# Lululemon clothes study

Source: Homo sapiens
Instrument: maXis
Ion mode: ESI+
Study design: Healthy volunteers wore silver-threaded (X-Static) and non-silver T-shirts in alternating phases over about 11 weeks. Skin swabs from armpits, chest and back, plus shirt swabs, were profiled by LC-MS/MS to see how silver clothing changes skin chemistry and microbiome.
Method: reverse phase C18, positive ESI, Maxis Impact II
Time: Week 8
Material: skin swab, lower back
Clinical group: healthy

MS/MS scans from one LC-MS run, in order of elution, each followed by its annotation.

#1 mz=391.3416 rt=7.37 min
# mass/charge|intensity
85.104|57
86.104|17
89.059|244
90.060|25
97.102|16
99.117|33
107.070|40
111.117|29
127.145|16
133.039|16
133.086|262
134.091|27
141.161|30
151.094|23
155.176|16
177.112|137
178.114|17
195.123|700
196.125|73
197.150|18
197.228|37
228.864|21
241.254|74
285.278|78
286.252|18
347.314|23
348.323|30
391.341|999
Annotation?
Ion C22H47O5+, likely [M+H]+ of C22H46O5; structure open. Class: Organooxygen compounds.
Chance of each structure for C22H46O5 [M+H]+: 2-[2-[2-(2-tetradecoxyethoxy)ethoxy]ethoxy]ethanol, CCCCCCCCCCCCCCOCCOCCOCCOCCO, p=0.48; none of these, p=0.52
Peak assignments: 391.341 C22H47O5+ precursor; 285.278 C18H37O2+ loss of C4H10O3; 241.254 C16H33O+ loss of C6H14O4; 197.228 C14H29+ loss of C8H18O5; 195.123 C8H19O5+ loss of C14H28; 111.117 C8H15+; 107.070 C4H11O3+; 99.117 C7H15+

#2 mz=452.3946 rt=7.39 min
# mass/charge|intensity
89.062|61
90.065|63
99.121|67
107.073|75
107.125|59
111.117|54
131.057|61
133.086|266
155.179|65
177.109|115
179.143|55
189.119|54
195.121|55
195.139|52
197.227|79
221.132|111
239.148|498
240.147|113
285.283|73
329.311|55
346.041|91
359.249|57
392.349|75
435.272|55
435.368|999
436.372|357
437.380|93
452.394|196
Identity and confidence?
Ion C24H54NO6+, likely [M+NH4]+ of C24H50O6; structure open. Class: Organooxygen compounds.
Chance of each structure for C24H50O6 [M+NH4]+: CCCCCCCCCCCCCCOCCOCCOCCOCCOCCO, p=0.52; none of these, p=0.48
Peak assignments: 452.394 C24H54NO6+ precursor; 435.368 C24H51O6+ loss of NH3; 240.147 C9H22NO6+; 239.148 C10H23O6+; 197.227 C14H29+; 195.139 C12H19O2+; 195.121 C8H19O5+; 179.143 C12H19O+; 155.179 C11H23+; 111.117 C8H15+

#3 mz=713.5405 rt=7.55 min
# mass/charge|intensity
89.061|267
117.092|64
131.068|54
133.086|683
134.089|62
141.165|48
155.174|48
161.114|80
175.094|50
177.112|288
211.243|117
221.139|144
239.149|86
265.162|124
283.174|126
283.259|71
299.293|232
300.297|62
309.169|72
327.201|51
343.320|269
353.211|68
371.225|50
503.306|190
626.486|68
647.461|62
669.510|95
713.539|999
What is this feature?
Ion C37H77O12+, likely [M+H]+ of C37H76O12; structure open.
Chance of each structure for C37H76O12 [M+H]+: CCCCCCCCCCCCCCCOCCOCCOCCOCCOCCOCCOCCOCCOCCOCCOCCO, p=0.16; none of these, p=0.84
Peak assignments: 713.539 C37H77O12+ precursor; 669.510 C35H73O11+ loss of C2H4O; 503.306 C22H47O12+; 353.211 C23H29O3+; 343.320 C21H43O3+; 327.201 C14H31O8+; 309.169 C17H25O5+; 299.293 C19H39O2+; 283.174 C12H27O7+; 239.149 C10H23O6+; 221.139 C10H21O5+; 211.243 C15H31+; 177.112 C8H17O4+; 141.165 C10H21+; 133.086 C6H13O3+; 117.092 C6H13O2+; 89.061 C4H9O2+

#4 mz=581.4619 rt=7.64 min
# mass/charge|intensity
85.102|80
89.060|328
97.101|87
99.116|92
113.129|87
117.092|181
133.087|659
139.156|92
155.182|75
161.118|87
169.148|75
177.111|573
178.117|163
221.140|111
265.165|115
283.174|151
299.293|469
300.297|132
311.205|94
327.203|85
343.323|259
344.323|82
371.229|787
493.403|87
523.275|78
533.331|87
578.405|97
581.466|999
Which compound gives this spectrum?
Ion C31H65O9+, likely [M+H]+ of C31H64O9; structure open. Class: Organooxygen compounds.
Chance of each structure for C31H64O9 [M+H]+: CCCCCCCCCCCCCCCOCCOCCOCCOCCOCCOCCOCCOCCO, p=0.28; none of these, p=0.72
Peak assignments: 581.466 C31H65O9+ precursor; 371.229 C16H35O9+; 343.323 C21H43O3+; 327.203 C14H31O8+; 311.205 C14H31O7+; 299.293 C19H39O2+; 283.174 C12H27O7+; 265.165 C12H25O6+; 161.118 C8H17O3+; 117.092 C6H13O2+; 99.116 C7H15+; 97.101 C7H13+; 85.102 C6H13+

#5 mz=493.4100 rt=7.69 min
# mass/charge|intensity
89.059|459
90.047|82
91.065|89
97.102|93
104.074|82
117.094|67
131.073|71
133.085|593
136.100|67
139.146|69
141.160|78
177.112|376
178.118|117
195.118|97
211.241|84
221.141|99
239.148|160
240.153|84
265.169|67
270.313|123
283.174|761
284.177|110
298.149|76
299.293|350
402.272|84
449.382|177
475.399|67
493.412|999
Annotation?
Ion C27H57O7+, likely [M+H]+ of C27H56O7; structure open. Class: Organooxygen compounds.
Chance of each structure for C27H56O7 [M+H]+: CCCCCCCCCCCCCCCOCCOCCOCCOCCOCCOCCO, p=0.45; CC(C)CCCC(C)CCCC(C)CCOCCOCCOCCOCCOCCOCCO, p=0.04; none of these, p=0.51
Peak assignments: 493.412 C27H57O7+ precursor; 475.399 C27H55O6+ loss of H2O; 449.382 C25H53O6+ loss of C2H4O; 299.293 C19H39O2+ loss of C8H18O5; 283.174 C12H27O7+; 239.148 C10H23O6+; 211.241 C15H31+; 97.102 C7H13+
